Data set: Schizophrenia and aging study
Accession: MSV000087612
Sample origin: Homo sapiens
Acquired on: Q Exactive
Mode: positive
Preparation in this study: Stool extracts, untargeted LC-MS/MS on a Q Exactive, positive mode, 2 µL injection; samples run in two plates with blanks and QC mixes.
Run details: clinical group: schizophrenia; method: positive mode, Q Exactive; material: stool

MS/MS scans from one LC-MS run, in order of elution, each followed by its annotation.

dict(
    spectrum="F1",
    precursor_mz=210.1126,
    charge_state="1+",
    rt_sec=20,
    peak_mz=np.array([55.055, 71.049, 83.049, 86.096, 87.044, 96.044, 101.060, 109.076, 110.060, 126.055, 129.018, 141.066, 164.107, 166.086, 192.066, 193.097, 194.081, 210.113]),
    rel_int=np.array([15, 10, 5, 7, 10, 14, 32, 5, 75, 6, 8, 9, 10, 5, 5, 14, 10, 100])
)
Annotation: C11H16NO3+; most likely C11H15NO3 as [M+H]+. No structure assigned.
Peak formulas, by exact mass: 210.113 C11H16NO3+ precursor | 194.081 C10H12NO3+ (loss of CH4) | 166.086 C9H12NO2+ (loss of C2H4O) | 164.107 C10H14NO+ (loss of CH2O2) | 126.055 C6H8NO2+ (loss of C5H8O) | 110.060 C6H8NO+ | 101.060 C5H9O2+ | 96.044 C5H6NO+ | 87.044 C4H7O2+ | 86.096 C5H12N+ | 83.049 C5H7O+ | 71.049 C4H7O+ | 55.055 C4H7+

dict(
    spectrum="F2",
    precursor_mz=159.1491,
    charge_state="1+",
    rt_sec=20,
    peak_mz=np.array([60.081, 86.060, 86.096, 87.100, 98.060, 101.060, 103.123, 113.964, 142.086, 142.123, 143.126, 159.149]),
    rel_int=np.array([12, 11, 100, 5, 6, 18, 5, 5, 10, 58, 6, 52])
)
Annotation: [M+H]+ of C3:0 Cadaverine (C8H18N2O); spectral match. CCC(=O)NCCCCCN Regioisomers cannot be ruled out by MS2.
Peak formulas, by exact mass: 159.149 C8H19N2O+ precursor | 142.123 C8H16NO+ (loss of NH3) | 103.123 C5H15N2+ from *NCCCCCN | 86.096 C5H12N+ from *CCCCCN | 86.060 C4H8NO+ from *CNC(=O)CC | 60.081 C3H10N+ (loss of C5H9NO)

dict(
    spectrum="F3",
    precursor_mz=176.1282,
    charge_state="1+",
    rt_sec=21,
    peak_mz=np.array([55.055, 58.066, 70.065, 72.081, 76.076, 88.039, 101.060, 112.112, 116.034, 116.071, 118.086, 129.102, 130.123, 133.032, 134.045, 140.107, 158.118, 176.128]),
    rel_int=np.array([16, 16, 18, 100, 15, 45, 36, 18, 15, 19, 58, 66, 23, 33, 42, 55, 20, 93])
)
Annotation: C8H18NO3+; most likely C8H17NO3 as [M+H]+. No structure assigned.
Candidates for C8H17NO3 [M+H]+, with the chance of each: 5-(2-hydroxypropylamino)pentanoic acid, CC(O)CNCCCCC(=O)O (0.33) | 5-(1-hydroxypropan-2-ylamino)pentanoic acid, CC(CO)NCCCCC(=O)O (0.06) | other (0.61)
Peak formulas, by exact mass: 176.128 C8H18NO3+ precursor | 158.118 C8H16NO2+ (loss of H2O) | 140.107 C8H14NO+ (loss of 2 H2O) | 130.123 C7H16NO+ (loss of CH2O2) | 118.086 C5H12NO2+ (loss of C3H6O) | 116.071 C5H10NO2+ (loss of C3H8O) | 112.112 C7H14N+ (loss of CH2O2 + H2O) | 101.060 C5H9O2+ (loss of C3H9NO) | 88.039 C3H6NO2+ (loss of C5H12O) | 76.076 C3H10NO+ | 72.081 C4H10N+ | 70.065 C4H8N+ | 58.066 C3H8N+ | 55.055 C4H7+

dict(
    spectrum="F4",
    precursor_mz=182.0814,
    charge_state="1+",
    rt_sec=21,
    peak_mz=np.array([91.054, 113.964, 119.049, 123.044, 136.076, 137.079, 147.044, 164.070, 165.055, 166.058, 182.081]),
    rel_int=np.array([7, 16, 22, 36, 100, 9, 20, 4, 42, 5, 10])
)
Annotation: Tyrosine, C9H11NO3, [M+H]+, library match (level 2). SMILES NC(Cc1ccc(O)cc1)C(=O)O Regioisomers cannot be ruled out by MS2.
Peak formulas, by exact mass: 182.081 C9H12NO3+ precursor | 165.055 C9H9O3+ (loss of NH3) | 147.044 C9H7O2+ (loss of H2O + NH3) | 136.076 C8H10NO+ (loss of CH2O2) | 123.044 C7H7O2+ (loss of C2H5NO) | 119.049 C8H7O+ (loss of CH5NO2) | 91.054 C7H7+ (loss of C2H5NO3)

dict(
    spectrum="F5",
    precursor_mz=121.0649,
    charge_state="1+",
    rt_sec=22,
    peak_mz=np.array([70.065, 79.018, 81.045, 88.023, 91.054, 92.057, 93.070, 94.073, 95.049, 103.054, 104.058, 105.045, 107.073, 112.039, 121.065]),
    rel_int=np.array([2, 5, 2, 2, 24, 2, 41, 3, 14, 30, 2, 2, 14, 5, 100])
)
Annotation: Ion formula C8H9O+; adduct and structure open.
Peak formulas, by exact mass: 121.065 C8H9O+ precursor | 103.054 C8H7+ (loss of H2O) | 95.049 C6H7O+ (loss of C2H2) | 93.070 C7H9+ (loss of CO) | 91.054 C7H7+ (loss of CH2O) | 79.018 C5H3O+ (loss of C3H6)

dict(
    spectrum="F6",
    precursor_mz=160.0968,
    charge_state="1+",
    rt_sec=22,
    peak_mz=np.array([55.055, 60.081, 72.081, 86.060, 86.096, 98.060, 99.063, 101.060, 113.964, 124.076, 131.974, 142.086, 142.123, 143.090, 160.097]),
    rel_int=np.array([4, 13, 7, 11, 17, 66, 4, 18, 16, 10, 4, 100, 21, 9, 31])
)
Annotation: C7H14NO3+; most likely C7H13NO3 as [M+H]+. No structure assigned.
Candidates for C7H13NO3 [M+H]+, with the chance of each: 1-(2,3-dihydroxypropyl)pyrrolidin-2-one, O=C1CCCN1CC(O)CO (in silico) (0.19) | other (0.81)
Peak formulas, by exact mass: 160.097 C7H14NO3+ precursor | 142.086 C7H12NO2+ (loss of H2O) | 124.076 C7H10NO+ (loss of 2 H2O) | 101.060 C5H9O2+ (loss of C2H5NO) | 98.060 C5H8NO+ (loss of C2H6O2) | 86.096 C5H12N+ (loss of C2H2O3) | 86.060 C4H8NO+ (loss of C3H6O2) | 72.081 C4H10N+ (loss of C3H4O3) | 60.081 C3H10N+ | 55.055 C4H7+

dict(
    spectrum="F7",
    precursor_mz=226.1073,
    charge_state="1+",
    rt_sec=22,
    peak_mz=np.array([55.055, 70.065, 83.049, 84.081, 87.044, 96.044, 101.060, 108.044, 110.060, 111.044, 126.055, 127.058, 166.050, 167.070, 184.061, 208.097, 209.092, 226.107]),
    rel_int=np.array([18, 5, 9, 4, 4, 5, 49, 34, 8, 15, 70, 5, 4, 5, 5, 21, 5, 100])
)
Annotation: C11H16NO4+; most likely C11H15NO4 as [M+H]+. No structure assigned.
Peak formulas, by exact mass: 226.107 C11H16NO4+ precursor | 208.097 C11H14NO3+ (loss of H2O) | 184.061 C8H10NO4+ (loss of C3H6) | 167.070 C9H11O3+ (loss of C2H5NO) | 166.050 C8H8NO3+ (loss of C3H8O) | 126.055 C6H8NO2+ | 111.044 C6H7O2+ | 110.060 C6H8NO+ | 108.044 C6H6NO+ | 101.060 C5H9O2+ | 96.044 C5H6NO+ | 87.044 C4H7O2+ | 84.081 C5H10N+ | 83.049 C5H7O+ | 70.065 C4H8N+ | 55.055 C4H7+

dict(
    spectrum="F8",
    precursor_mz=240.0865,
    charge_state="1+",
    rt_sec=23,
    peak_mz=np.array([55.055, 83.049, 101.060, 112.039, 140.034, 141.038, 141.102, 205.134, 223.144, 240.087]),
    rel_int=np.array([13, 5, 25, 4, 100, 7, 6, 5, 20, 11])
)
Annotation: C11H14NO5+; most likely C11H13NO5 as [M+H]+. No structure assigned.
Peak formulas, by exact mass: 240.087 C11H14NO5+ precursor | 140.034 C6H6NO3+ | 112.039 C5H6NO2+ | 101.060 C5H9O2+ | 83.049 C5H7O+ | 55.055 C4H7+

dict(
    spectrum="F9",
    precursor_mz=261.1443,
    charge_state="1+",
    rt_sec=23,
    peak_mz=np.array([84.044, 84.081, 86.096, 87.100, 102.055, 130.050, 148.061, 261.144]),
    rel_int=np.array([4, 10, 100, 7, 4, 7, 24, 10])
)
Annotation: Level 3: C11H20N2O5 | [M+H]+ | Leu-Glu or isomer | CC(C)CC(N)C(=O)NC(CCC(=O)O)C(=O)O.
Peak formulas, by exact mass: 261.144 C11H21N2O5+ precursor | 148.061 C5H10NO4+ | 130.050 C5H8NO3+ | 102.055 C4H8NO2+ | 86.096 C5H12N+ | 84.081 C5H10N+ | 84.044 C4H6NO+

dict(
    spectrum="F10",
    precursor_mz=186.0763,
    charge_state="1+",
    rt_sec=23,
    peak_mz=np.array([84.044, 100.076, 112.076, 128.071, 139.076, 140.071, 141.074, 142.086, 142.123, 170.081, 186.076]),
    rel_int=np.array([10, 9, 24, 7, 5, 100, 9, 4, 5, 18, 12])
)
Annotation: Ion formula C8H12NO4+; adduct and structure open.
Candidates for C8H11NO4 [M+H]+, with the chance of each: 1-(2-oxopropanoyl)pyrrolidine-2-carboxylic acid, CC(=O)C(=O)N1CCCC1C(=O)O (0.23) | other (0.77)
Peak formulas, by exact mass: 186.076 C8H12NO4+ precursor | 142.086 C7H12NO2+ (loss of CO2) | 140.071 C7H10NO2+ (loss of CH2O2) | 128.071 C6H10NO2+ (loss of C2H2O2) | 112.076 C6H10NO+ (loss of C2H2O3) | 100.076 C5H10NO+ (loss of C3H2O3) | 84.044 C4H6NO+

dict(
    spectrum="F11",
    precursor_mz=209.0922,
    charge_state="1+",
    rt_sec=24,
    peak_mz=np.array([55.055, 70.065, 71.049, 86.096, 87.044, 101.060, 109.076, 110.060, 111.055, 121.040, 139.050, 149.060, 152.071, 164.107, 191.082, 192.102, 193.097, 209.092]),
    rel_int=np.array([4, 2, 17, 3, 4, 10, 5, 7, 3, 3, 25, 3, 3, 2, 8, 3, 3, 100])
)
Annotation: C10H13N2O3+; most likely C10H12N2O3 as [M+H]+. No structure assigned.
Peak formulas, by exact mass: 209.092 C10H13N2O3+ precursor | 191.082 C10H11N2O2+ (loss of H2O) | 152.071 C8H10NO2+ (loss of C2H3NO) | 149.060 C9H9O2+ (loss of CH4N2O) | 139.050 C6H7N2O2+ (loss of C4H6O) | 121.040 C6H5N2O+ (loss of C4H8O2) | 111.055 C5H7N2O+ (loss of C5H6O2) | 110.060 C6H8NO+ (loss of C4H5NO2) | 109.076 C6H9N2+ | 101.060 C5H9O2+ | 87.044 C4H7O2+ | 71.049 C4H7O+ | 70.065 C4H8N+ | 55.055 C4H7+

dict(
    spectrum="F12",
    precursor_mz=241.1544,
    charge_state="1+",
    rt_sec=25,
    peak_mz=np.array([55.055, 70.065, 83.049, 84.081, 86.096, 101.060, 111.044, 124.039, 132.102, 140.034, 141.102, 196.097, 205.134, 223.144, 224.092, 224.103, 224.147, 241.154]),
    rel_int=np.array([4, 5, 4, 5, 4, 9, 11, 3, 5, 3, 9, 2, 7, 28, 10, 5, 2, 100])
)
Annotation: Ion formula C12H21N2O3+; adduct and structure open.
Peak formulas, by exact mass: 241.154 C12H21N2O3+ precursor | 223.144 C12H19N2O2+ (loss of H2O) | 205.134 C12H17N2O+ (loss of 2 H2O) | 196.097 C10H14NO3+ (loss of C2H7N) | 141.102 C7H13N2O+ | 140.034 C6H6NO3+ | 132.102 C6H14NO2+ | 124.039 C6H6NO2+ | 111.044 C6H7O2+ | 101.060 C5H9O2+ | 86.096 C5H12N+ | 84.081 C5H10N+ | 83.049 C5H7O+ | 70.065 C4H8N+ | 55.055 C4H7+

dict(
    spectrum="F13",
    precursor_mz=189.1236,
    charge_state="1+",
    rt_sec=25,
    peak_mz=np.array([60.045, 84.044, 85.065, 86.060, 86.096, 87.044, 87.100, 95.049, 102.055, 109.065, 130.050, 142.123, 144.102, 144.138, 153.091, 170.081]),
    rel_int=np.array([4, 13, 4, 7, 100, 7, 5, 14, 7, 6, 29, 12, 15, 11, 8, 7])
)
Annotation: C8H17N2O3+; most likely C8H16N2O3 as [M+H]+. No structure assigned.
Peak formulas, by exact mass: 144.102 C7H14NO2+ (loss of CH3NO) | 130.050 C5H8NO3+ (loss of C3H9N) | 109.065 C7H9O+ (loss of CH8N2O2) | 102.055 C4H8NO2+ (loss of C4H9NO) | 95.049 C6H7O+ (loss of C2H10N2O2) | 87.044 C4H7O2+ | 86.096 C5H12N+ | 86.060 C4H8NO+ | 85.065 C5H9O+ | 84.044 C4H6NO+ | 60.045 C2H6NO+

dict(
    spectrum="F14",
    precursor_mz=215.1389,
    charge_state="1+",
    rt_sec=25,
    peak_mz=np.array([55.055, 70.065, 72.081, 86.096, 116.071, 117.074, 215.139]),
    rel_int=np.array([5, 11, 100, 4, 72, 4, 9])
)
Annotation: [M+H]+ of Valylproline (C10H18N2O3); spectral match. CC(C)C(N)C(=O)N1CCCC1C(=O)O.
Peak formulas, by exact mass: 215.139 C10H19N2O3+ precursor | 116.071 C5H10NO2+ from *N1CCCC1C(=O)O | 86.096 C5H12N+ | 72.081 C4H10N+ valine immonium | 70.065 C4H8N+ pyrrolinium (proline/pyrrolidine immonium) | 55.055 C4H7+

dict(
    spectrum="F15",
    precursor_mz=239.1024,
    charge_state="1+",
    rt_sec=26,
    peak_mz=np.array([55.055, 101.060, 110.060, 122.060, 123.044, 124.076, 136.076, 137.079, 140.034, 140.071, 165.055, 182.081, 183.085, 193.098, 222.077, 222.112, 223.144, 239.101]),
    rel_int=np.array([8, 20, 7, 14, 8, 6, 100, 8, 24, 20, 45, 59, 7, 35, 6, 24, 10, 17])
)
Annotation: Tentative: Gly-Tyr (C11H14N2O4, [M+H]+), c1cc(O)ccc1CC(NC(=O)CN)C(=O)O, or a close isomer.
Peak formulas, by exact mass: 239.101 C11H15N2O4+ precursor | 222.077 C11H12NO4+ (loss of NH3) | 193.098 C10H13N2O2+ (loss of CH2O2) | 182.081 C9H12NO3+ (loss of C2H3NO) | 165.055 C9H9O3+ (loss of C2H6N2O) | 140.071 C7H10NO2+ (loss of C4H5NO2) | 140.034 C6H6NO3+ (loss of C5H9NO) | 136.076 C8H10NO+ | 123.044 C7H7O2+

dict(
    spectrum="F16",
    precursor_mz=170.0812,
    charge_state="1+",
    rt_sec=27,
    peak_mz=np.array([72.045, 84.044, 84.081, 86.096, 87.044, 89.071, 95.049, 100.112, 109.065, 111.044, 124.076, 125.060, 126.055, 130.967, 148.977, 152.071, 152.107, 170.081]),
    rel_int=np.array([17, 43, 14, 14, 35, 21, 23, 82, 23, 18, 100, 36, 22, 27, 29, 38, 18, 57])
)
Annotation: Ion formula C8H12NO3+; adduct and structure open.
Peak formulas, by exact mass: 170.081 C8H12NO3+ precursor | 152.071 C8H10NO2+ (loss of H2O) | 126.055 C6H8NO2+ (loss of C2H4O) | 125.060 C7H9O2+ (loss of CH3NO) | 124.076 C7H10NO+ (loss of CH2O2) | 111.044 C6H7O2+ (loss of C2H5NO) | 109.065 C7H9O+ (loss of CH3NO2) | 95.049 C6H7O+ (loss of C2H5NO2) | 87.044 C4H7O2+ (loss of C4H5NO) | 86.096 C5H12N+ (loss of C3O3) | 84.081 C5H10N+ (loss of C3H2O3) | 84.044 C4H6NO+ (loss of C4H6O2) | 72.045 C3H6NO+ (loss of C5H6O2)

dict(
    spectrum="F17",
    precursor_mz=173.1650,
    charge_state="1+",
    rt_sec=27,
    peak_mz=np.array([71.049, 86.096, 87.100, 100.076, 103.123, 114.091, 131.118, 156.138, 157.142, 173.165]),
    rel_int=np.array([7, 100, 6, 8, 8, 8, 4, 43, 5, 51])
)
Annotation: Ion formula C9H21N2O+; adduct and structure open.
Peak formulas, by exact mass: 173.165 C9H21N2O+ precursor | 156.138 C9H18NO+ (loss of NH3) | 131.118 C6H15N2O+ (loss of C3H6) | 114.091 C6H12NO+ (loss of C3H9N) | 103.123 C5H15N2+ (loss of C4H6O) | 100.076 C5H10NO+ (loss of C4H11N) | 86.096 C5H12N+ (loss of C4H9NO) | 71.049 C4H7O+

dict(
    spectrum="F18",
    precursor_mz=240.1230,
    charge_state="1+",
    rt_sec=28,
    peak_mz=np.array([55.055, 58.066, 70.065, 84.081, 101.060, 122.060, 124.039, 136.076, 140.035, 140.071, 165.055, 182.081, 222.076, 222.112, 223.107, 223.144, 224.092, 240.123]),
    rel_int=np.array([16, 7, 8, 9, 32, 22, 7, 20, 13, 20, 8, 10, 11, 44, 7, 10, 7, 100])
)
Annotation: Ion formula C12H18NO4+; adduct and structure open.
Peak formulas, by exact mass: 240.123 C12H18NO4+ precursor | 224.092 C11H14NO4+ (loss of CH4) | 222.112 C12H16NO3+ (loss of H2O) | 182.081 C9H12NO3+ (loss of C3H6O) | 165.055 C9H9O3+ (loss of C3H9NO) | 140.071 C7H10NO2+ | 140.035 C6H6NO3+ | 136.076 C8H10NO+ | 124.039 C6H6NO2+ | 122.060 C7H8NO+ | 101.060 C5H9O2+ | 84.081 C5H10N+ | 70.065 C4H8N+ | 58.066 C3H8N+ | 55.055 C4H7+

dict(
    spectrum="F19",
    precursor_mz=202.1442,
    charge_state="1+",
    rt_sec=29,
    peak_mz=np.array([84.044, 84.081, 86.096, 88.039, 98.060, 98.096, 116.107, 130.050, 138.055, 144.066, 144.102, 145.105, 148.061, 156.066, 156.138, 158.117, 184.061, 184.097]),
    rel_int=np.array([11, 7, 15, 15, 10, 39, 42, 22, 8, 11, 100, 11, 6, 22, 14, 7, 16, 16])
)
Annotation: C10H20NO3+; most likely C10H19NO3 as [M+H]+. No structure assigned.
Candidates for C10H19NO3 [M+H]+, with the chance of each: CCC(C)C(NCCC(C)=O)C(=O)O (in silico) (0.05) | CC(=O)CC(C)NC(C(=O)O)C(C)C (0.05) | CC(=O)CCNC(CC(C)C)C(=O)O (in silico) (0.04) | other (0.86)
Peak formulas, by exact mass: 158.117 C8H16NO2+ (loss of C2H4O) | 156.138 C9H18NO+ (loss of CH2O2) | 144.102 C7H14NO2+ (loss of C3H6O) | 144.066 C6H10NO3+ (loss of C4H10) | 130.050 C5H8NO3+ (loss of C5H12) | 116.107 C6H14NO+ (loss of C4H6O2) | 98.096 C6H12N+ | 98.060 C5H8NO+ | 88.039 C3H6NO2+ | 86.096 C5H12N+ | 84.081 C5H10N+ | 84.044 C4H6NO+

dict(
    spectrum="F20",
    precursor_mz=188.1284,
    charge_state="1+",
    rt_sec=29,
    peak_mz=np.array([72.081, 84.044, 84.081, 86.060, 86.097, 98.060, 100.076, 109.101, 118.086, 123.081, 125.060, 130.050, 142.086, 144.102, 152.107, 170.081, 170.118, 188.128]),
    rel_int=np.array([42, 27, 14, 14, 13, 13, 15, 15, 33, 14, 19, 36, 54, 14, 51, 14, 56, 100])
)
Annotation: C9H18NO3+; most likely C9H17NO3 as [M+H]+. No structure assigned.
Peak formulas, by exact mass: 188.128 C9H18NO3+ precursor | 170.118 C9H16NO2+ (loss of H2O) | 152.107 C9H14NO+ (loss of 2 H2O) | 144.102 C7H14NO2+ (loss of C2H4O) | 142.086 C7H12NO2+ (loss of C2H6O) | 130.050 C5H8NO3+ (loss of C4H10) | 125.060 C7H9O2+ (loss of C2H9NO) | 123.081 C8H11O+ (loss of CH7NO2) | 118.086 C5H12NO2+ (loss of C4H6O) | 109.101 C8H13+ (loss of CH5NO3) | 100.076 C5H10NO+ (loss of C4H8O2) | 98.060 C5H8NO+ (loss of C4H10O2) | 86.097 C5H12N+ | 86.060 C4H8NO+ | 84.081 C5H10N+ | 84.044 C4H6NO+ | 72.081 C4H10N+

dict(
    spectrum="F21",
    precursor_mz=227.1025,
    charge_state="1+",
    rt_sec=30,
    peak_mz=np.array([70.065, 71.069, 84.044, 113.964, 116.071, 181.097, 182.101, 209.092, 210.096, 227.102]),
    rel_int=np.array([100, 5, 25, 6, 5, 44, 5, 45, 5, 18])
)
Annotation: Ion formula C10H15N2O4+; adduct and structure open. Likely class: Carboxylic acids and derivatives.
Peak formulas, by exact mass: 227.102 C10H15N2O4+ precursor | 209.092 C10H13N2O3+ (loss of H2O) | 181.097 C9H13N2O2+ (loss of CH2O2) | 116.071 C5H10NO2+ | 84.044 C4H6NO+ | 70.065 C4H8N+

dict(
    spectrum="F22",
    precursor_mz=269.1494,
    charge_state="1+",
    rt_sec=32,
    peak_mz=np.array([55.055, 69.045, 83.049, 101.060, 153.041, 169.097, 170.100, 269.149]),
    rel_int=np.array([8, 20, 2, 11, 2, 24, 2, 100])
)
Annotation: Tentative composition C13H21N2O4+.
Candidates for C13H21N2O4 [M]+, with the chance of each: O=C(O)CCCCn1cc[n+](CCCCC(=O)O)c1 (in silico) (0.17) | other (0.83)
Peak formulas, by exact mass: 269.149 C13H21N2O4+ precursor | 169.097 C8H13N2O2+ | 101.060 C5H9O2+ | 83.049 C5H7O+ | 69.045 C3H5N2+ | 55.055 C4H7+

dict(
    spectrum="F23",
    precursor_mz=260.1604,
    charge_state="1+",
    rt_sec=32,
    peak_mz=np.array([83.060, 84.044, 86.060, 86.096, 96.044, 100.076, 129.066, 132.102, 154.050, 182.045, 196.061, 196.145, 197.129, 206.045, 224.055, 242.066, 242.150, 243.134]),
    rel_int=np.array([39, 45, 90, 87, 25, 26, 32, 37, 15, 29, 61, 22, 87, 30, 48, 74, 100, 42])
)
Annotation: Ion formula C11H22N3O4+; adduct and structure open.
Candidates for C11H21N3O4 [M+H]+, with the chance of each: CC(C)CC(NC(=O)CCC(N)C(N)=O)C(=O)O (in silico) (0.05) | Leucyl-Gamma-glutamate, CC(C)CC(N)C(=O)NC(=O)CCC(N)C(=O)O (0.05) | other (0.90)
Peak formulas, by exact mass: 243.134 C11H19N2O4+ (loss of NH3) | 242.150 C11H20N3O3+ (loss of H2O) | 197.129 C10H17N2O2+ (loss of CH5NO2) | 196.145 C10H18N3O+ (loss of CH2O2 + H2O) | 132.102 C6H14NO2+ | 129.066 C5H9N2O2+ | 100.076 C5H10NO+ | 96.044 C5H6NO+ | 86.096 C5H12N+ | 86.060 C4H8NO+ | 84.044 C4H6NO+ | 83.060 C4H7N2+

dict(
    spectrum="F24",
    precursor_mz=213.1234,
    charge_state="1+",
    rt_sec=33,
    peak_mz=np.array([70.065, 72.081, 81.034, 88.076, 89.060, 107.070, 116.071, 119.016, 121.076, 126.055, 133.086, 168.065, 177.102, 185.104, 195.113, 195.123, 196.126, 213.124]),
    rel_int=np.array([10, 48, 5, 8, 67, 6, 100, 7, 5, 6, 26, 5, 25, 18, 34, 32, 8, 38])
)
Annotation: C10H17N2O3+; most likely C10H16N2O3 as [M+H]+. No structure assigned.
Candidates for C10H16N2O3 [M+H]+, with the chance of each: OCCc1cnc(CCO)c(CCO)n1 (in silico) (0.16) | other (0.84)
Peak formulas, by exact mass: 213.124 C10H17N2O3+ precursor | 195.113 C10H15N2O2+ (loss of H2O) | 177.102 C10H13N2O+ (loss of 2 H2O) | 168.065 C8H10NO3+ (loss of C2H7N) | 133.086 C6H13O3+ (loss of C4H4N2) | 126.055 C6H8NO2+ (loss of C4H9NO) | 121.076 C7H9N2+ (loss of C3H8O3) | 116.071 C5H10NO2+ (loss of C5H7NO) | 107.070 C4H11O3+ | 89.060 C4H9O2+ | 88.076 C4H10NO+ | 81.034 C5H5O+ | 72.081 C4H10N+ | 70.065 C4H8N+

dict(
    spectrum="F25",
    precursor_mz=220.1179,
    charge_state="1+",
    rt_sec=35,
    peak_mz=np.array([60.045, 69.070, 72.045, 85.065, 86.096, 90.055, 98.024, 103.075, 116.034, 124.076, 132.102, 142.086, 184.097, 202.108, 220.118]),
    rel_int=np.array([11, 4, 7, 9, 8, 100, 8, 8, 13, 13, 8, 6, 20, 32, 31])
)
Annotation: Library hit: pantothenic acid; C9H17NO5; [M+H]+; CC(C)(CO)C(O)C(=O)NCCC(=O)O.
Peak formulas, by exact mass: 220.118 C9H18NO5+ precursor | 202.108 C9H16NO4+ (loss of H2O) | 184.097 C9H14NO3+ (loss of 2 H2O) | 142.086 C7H12NO2+ (loss of C2H6O3) | 124.076 C7H10NO+ (loss of C2H8O4) | 116.034 C4H6NO3+ from *C(=O)NCCC(=O)O | 103.075 C5H11O2+ from *C(O)C(C)(C)CO | 98.024 C4H4NO2+ | 90.055 C3H8NO2+ | 86.096 C5H12N+ | 85.065 C5H9O+ | 72.045 C3H6NO+ | 69.070 C5H9+

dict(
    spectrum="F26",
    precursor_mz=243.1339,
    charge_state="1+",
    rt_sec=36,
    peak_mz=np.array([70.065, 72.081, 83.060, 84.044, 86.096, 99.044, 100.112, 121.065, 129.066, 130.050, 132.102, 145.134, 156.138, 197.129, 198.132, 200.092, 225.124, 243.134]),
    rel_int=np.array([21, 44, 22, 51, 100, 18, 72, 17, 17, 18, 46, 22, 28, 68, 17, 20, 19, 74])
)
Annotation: Ion formula C11H19N2O4+; adduct and structure open.
Peak formulas, by exact mass: 243.134 C11H19N2O4+ precursor | 225.124 C11H17N2O3+ (loss of H2O) | 200.092 C9H14NO4+ (loss of C2H5N) | 197.129 C10H17N2O2+ (loss of CH2O2) | 156.138 C9H18NO+ (loss of C2HNO3) | 145.134 C7H17N2O+ (loss of C4H2O3) | 132.102 C6H14NO2+ | 130.050 C5H8NO3+ | 129.066 C5H9N2O2+ | 121.065 C8H9O+ | 100.112 C6H14N+ | 99.044 C5H7O2+ | 86.096 C5H12N+ | 84.044 C4H6NO+ | 83.060 C4H7N2+ | 72.081 C4H10N+ | 70.065 C4H8N+

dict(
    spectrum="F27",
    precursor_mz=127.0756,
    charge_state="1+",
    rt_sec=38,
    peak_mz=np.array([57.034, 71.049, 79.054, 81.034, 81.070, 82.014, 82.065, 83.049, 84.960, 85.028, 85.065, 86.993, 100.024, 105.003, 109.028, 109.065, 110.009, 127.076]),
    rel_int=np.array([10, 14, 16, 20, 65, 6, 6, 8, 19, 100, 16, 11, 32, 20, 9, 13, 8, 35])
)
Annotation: Ion formula C7H11O2+; adduct and structure open.
Peak formulas, by exact mass: 127.076 C7H11O2+ precursor | 109.065 C7H9O+ (loss of H2O) | 85.065 C5H9O+ (loss of C2H2O) | 85.028 C4H5O2+ (loss of C3H6) | 83.049 C5H7O+ (loss of C2H4O) | 81.070 C6H9+ (loss of CH2O2) | 81.034 C5H5O+ (loss of C2H6O) | 79.054 C6H7+ (loss of CH4O2) | 71.049 C4H7O+ (loss of C3H4O) | 57.034 C3H5O+ (loss of C4H6O)

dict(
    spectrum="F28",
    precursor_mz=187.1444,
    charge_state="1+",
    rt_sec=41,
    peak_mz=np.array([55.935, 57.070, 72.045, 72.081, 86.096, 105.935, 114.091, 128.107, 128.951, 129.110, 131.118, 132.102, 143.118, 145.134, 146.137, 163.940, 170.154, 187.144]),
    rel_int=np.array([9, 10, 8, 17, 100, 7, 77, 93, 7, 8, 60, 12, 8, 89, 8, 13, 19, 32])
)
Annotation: Level 3: C9H18N2O2 | [M+H]+ | N-(5-acetamidopentyl)acetamide or isomer | CC(=O)NCCCCCNC(C)=O.
Peak formulas, by exact mass: 187.144 C9H19N2O2+ precursor | 145.134 C7H17N2O+ (loss of C2H2O) | 131.118 C6H15N2O+ (loss of C3H4O) | 128.107 C7H14NO+ (loss of C2H5NO) | 114.091 C6H12NO+ (loss of C3H7NO) | 86.096 C5H12N+ | 72.081 C4H10N+ | 72.045 C3H6NO+

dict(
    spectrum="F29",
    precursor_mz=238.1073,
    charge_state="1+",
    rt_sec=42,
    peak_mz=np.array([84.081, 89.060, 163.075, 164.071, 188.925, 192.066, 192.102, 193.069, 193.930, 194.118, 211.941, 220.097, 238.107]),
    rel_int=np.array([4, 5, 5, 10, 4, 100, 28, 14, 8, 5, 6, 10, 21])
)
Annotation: C12H16NO4+; most likely C12H15NO4 as [M+H]+. No structure assigned.
Peak formulas, by exact mass: 238.107 C12H16NO4+ precursor | 220.097 C12H14NO3+ (loss of H2O) | 194.118 C11H16NO2+ (loss of CO2) | 192.102 C11H14NO2+ (loss of CH2O2) | 192.066 C10H10NO3+ (loss of C2H6O) | 164.071 C9H10NO2+ (loss of C3H6O2) | 163.075 C10H11O2+ (loss of C2H5NO2) | 89.060 C4H9O2+ | 84.081 C5H10N+
